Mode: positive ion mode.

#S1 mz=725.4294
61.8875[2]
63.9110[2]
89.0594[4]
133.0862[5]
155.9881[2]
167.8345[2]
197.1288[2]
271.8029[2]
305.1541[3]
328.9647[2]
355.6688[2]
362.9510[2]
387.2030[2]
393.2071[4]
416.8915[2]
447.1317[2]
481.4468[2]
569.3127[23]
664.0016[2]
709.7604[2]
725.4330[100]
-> No annotation. Retention time: 441 s.

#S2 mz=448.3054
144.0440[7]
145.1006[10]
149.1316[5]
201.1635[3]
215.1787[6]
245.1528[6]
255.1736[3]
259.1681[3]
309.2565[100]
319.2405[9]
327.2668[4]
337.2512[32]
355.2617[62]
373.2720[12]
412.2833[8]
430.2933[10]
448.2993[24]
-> Composition C26H42NO5+; not identified further. Likely class: Steroids and steroid derivatives. Confidence 1.00. Retention time: 444 s.
Peak assignments: m/z 144.0440 C9H6NO+; m/z 145.1006 C11H13+; m/z 149.1316 C11H17+; m/z 215.1787 C16H23+; m/z 245.1528 C16H21O2+; m/z 309.2565 C23H33+; m/z 319.2405 C24H31+; m/z 327.2668 C23H35O+; m/z 337.2512 C24H33O+; m/z 355.2617 C24H35O2+; m/z 373.2720 C24H37O3+; m/z 412.2833 C26H38NO3+; m/z 430.2933 C26H40NO4+; m/z 448.2993 C26H42NO5+ precursor

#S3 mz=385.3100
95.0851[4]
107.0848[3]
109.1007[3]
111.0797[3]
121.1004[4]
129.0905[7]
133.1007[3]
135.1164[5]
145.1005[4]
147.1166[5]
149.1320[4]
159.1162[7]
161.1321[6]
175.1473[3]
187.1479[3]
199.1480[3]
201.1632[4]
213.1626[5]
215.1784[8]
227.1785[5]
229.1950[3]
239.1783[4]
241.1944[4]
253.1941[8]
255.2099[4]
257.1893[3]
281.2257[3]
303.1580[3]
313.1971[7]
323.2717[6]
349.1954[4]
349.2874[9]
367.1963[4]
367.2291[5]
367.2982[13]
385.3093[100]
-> Composition C26H41O2+; not identified further. Likely class: Steroids and steroid derivatives. Confidence 0.99. Retention time: 449 s.
Peak assignments: m/z 95.0851 C7H11+; m/z 107.0848 C8H11+; m/z 109.1007 C8H13+; m/z 111.0797 C7H11O+; m/z 121.1004 C9H13+; m/z 129.0905 C7H13O2+; m/z 135.1164 C10H15+; m/z 145.1005 C11H13+; m/z 147.1166 C11H15+; m/z 149.1320 C11H17+; m/z 159.1162 C12H15+; m/z 161.1321 C12H17+; m/z 175.1473 C13H19+; m/z 187.1479 C14H19+; m/z 199.1480 C15H19+; m/z 201.1632 C15H21+; m/z 213.1626 C16H21+; m/z 215.1784 C16H23+; m/z 227.1785 C17H23+; m/z 229.1950 C17H25+; m/z 239.1783 C18H23+; m/z 241.1944 C18H25+; m/z 253.1941 C19H25+; m/z 255.2099 C19H27+; m/z 257.1893 C18H25O+; m/z 281.2257 C21H29+; m/z 323.2717 C24H35+; m/z 349.2874 C26H37+; m/z 367.2982 C26H39O+; m/z 385.3093 C26H41O2+ precursor

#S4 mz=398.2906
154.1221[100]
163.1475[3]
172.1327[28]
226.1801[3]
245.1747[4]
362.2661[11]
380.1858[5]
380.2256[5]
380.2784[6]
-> Likely formula C22H39NO5 ([M+H]+, ion C22H40NO5+). Likely class: Fatty Acyls. Confidence 0.95. Retention time: 449 s.
Peak assignments: m/z 154.1221 C9H16NO+; m/z 172.1327 C9H18NO2+; m/z 380.2784 C22H38NO4+
Chance of each structure for C22H39NO5 [M+H]+: O=C(O)CCCCCCCCCCCC(=O)NCC1(CC(=O)O)CCCCC1 (in silico) (10%); not listed (90%)

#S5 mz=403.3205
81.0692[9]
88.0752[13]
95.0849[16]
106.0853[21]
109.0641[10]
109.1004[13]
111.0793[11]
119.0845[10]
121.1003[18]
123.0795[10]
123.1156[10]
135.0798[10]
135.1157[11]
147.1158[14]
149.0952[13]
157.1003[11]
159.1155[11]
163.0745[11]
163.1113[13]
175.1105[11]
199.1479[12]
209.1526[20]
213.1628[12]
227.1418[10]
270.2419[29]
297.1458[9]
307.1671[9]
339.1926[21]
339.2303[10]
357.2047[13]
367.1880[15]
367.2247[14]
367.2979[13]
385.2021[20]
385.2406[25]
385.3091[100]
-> Composition C26H43O3+; not identified further. Confidence 0.98. Retention time: 450 s.
Peak assignments: m/z 81.0692 C6H9+; m/z 95.0849 C7H11+; m/z 109.0641 C7H9O+; m/z 109.1004 C8H13+; m/z 111.0793 C7H11O+; m/z 119.0845 C9H11+; m/z 121.1003 C9H13+; m/z 123.0795 C8H11O+; m/z 123.1156 C9H15+; m/z 135.0798 C9H11O+; m/z 135.1157 C10H15+; m/z 147.1158 C11H15+; m/z 149.0952 C10H13O+; m/z 157.1003 C12H13+; m/z 159.1155 C12H15+; m/z 163.0745 C10H11O2+; m/z 163.1113 C11H15O+; m/z 175.1105 C12H15O+; m/z 199.1479 C15H19+; m/z 209.1526 C13H21O2+; m/z 213.1628 C16H21+; m/z 367.2979 C26H39O+; m/z 385.3091 C26H41O2+

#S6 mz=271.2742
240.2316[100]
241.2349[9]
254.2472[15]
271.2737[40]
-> Likely formula C16H34N2O ([M+H]+, ion C16H35N2O+). Confidence 1.00. Retention time: 462 s.
Peak assignments: m/z 240.2316 C15H30NO+; m/z 254.2472 C16H32NO+; m/z 271.2737 C16H35N2O+ precursor
Chance of each structure for C16H34N2O [M+H]+: N-[3-(methylamino)propyl]dodecanamide, CCCCCCCCCCCC(=O)NCCCNC (30%); N-(3-aminopropyl)-N-methyldodecanamide, CCCCCCCCCCCC(=O)N(C)CCCN (7%); not listed (63%)

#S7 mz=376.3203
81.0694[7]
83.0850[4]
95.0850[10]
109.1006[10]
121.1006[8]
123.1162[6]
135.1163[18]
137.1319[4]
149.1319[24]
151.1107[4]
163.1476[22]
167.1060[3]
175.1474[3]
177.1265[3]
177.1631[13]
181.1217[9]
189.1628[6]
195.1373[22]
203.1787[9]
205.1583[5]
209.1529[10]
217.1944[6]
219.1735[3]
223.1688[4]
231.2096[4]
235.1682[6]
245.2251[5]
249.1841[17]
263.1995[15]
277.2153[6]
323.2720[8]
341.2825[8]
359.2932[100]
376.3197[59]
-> Composition C24H42NO2+; not identified further. Likely class: Steroids and steroid derivatives. Confidence 1.00. Retention time: 470 s.
Peak assignments: m/z 81.0694 C6H9+; m/z 83.0850 C6H11+; m/z 95.0850 C7H11+; m/z 109.1006 C8H13+; m/z 121.1006 C9H13+; m/z 123.1162 C9H15+; m/z 135.1163 C10H15+; m/z 137.1319 C10H17+; m/z 149.1319 C11H17+; m/z 163.1476 C12H19+; m/z 177.1631 C13H21+; m/z 181.1217 C11H17O2+; m/z 189.1628 C14H21+; m/z 195.1373 C12H19O2+; m/z 203.1787 C15H23+; m/z 205.1583 C14H21O+; m/z 209.1529 C13H21O2+; m/z 217.1944 C16H25+; m/z 223.1688 C14H23O2+; m/z 231.2096 C17H27+; m/z 235.1682 C15H23O2+; m/z 245.2251 C18H29+; m/z 249.1841 C16H25O2+; m/z 263.1995 C17H27O2+; m/z 277.2153 C18H29O2+; m/z 323.2720 C24H35+; m/z 341.2825 C24H37O+; m/z 359.2932 C24H39O2+; m/z 376.3197 C24H42NO2+ precursor

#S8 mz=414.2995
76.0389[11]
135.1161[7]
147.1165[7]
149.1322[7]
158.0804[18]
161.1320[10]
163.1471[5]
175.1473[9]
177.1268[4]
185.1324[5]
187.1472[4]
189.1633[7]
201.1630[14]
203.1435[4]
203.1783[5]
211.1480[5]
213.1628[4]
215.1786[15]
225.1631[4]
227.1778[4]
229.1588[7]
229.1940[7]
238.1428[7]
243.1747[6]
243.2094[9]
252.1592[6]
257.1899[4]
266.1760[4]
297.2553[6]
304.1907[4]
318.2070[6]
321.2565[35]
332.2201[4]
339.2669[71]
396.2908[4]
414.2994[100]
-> Composition C26H40NO3+; not identified further. Likely class: Steroids and steroid derivatives. Confidence 1.00. Retention time: 471 s.
Peak assignments: m/z 76.0389 C2H6NO2+; m/z 135.1161 C10H15+; m/z 147.1165 C11H15+; m/z 149.1322 C11H17+; m/z 158.0804 C7H12NO3+; m/z 161.1320 C12H17+; m/z 163.1471 C12H19+; m/z 175.1473 C13H19+; m/z 177.1268 C12H17O+; m/z 185.1324 C14H17+; m/z 187.1472 C14H19+; m/z 189.1633 C14H21+; m/z 201.1630 C15H21+; m/z 203.1783 C15H23+; m/z 211.1480 C16H19+; m/z 213.1628 C16H21+; m/z 215.1786 C16H23+; m/z 225.1631 C17H21+; m/z 227.1778 C17H23+; m/z 229.1940 C17H25+; m/z 238.1428 C13H20NO3+; m/z 243.2094 C18H27+; m/z 252.1592 C14H22NO3+; m/z 257.1899 C18H25O+; m/z 321.2565 C24H33+; m/z 332.2201 C20H30NO3+; m/z 339.2669 C24H35O+; m/z 414.2994 C26H40NO3+ precursor

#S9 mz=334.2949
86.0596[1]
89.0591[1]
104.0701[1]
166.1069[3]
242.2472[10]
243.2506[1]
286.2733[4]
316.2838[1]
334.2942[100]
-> Likely formula C18H39NO4 ([M+H]+, ion C18H40NO4+). Likely class: Organonitrogen compounds. Confidence 0.91. Retention time: 473 s.
Peak assignments: m/z 86.0596 C4H8NO+; m/z 104.0701 C4H10NO2+; m/z 166.1069 C6H16NO4+; m/z 242.2472 C15H32NO+; m/z 286.2733 C17H36NO2+; m/z 316.2838 C18H38NO3+; m/z 334.2942 C18H40NO4+ precursor
Chance of each structure for C18H39NO4 [M+H]+: CCCCCCCCCCCC[N+]([O-])(CCO)CCOCCO (in silico) (12%); 3-[2,3-dihydroxypropyl(dodecyl)amino]propane-1,2-diol, CCCCCCCCCCCCN(CC(O)CO)CC(O)CO (11%); not listed (77%)

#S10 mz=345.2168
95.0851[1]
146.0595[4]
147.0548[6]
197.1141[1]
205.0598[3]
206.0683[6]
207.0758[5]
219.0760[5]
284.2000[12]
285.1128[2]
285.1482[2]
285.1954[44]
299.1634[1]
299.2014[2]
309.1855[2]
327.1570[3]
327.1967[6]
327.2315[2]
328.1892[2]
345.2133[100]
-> Unassigned. Retention time: 475 s.

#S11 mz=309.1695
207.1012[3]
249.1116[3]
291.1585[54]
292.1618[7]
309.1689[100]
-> Likely formula C17H24O5 ([M+H]+, ion C17H25O5+). Confidence 0.96. Retention time: 479 s.
Peak assignments: m/z 207.1012 C12H15O3+; m/z 249.1116 C14H17O4+; m/z 291.1585 C17H23O4+; m/z 309.1689 C17H25O5+ precursor
Chance of each structure for C17H24O5 [M+H]+: Cc1c(O)c(C(=O)CC(C)C)c(O)c(C(=O)CC(C)C)c1O (10%); 1-(2,4,6-trihydroxy-3-methyl-5-pentanoylphenyl)pentan-1-one, CCCCC(=O)c1c(O)c(C)c(O)c(C(=O)CCCC)c1O (4%); not listed (86%)

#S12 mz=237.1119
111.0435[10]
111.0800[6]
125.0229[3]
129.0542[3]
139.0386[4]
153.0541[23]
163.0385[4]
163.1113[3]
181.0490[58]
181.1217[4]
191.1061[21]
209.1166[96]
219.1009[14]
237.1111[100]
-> Composition C13H17O4+; not identified further. Confidence 1.00. Retention time: 484 s.
Peak assignments: m/z 111.0435 C6H7O2+; m/z 111.0800 C7H11O+; m/z 153.0541 C8H9O3+; m/z 163.0385 C9H7O3+; m/z 181.0490 C9H9O4+; m/z 181.1217 C11H17O2+; m/z 191.1061 C12H15O2+; m/z 209.1166 C12H17O3+; m/z 219.1009 C13H15O3+; m/z 237.1111 C13H17O4+ precursor

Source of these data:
Source given for the study: environmental samples
Acquired on: LTQ Orbitrap Elite
Material: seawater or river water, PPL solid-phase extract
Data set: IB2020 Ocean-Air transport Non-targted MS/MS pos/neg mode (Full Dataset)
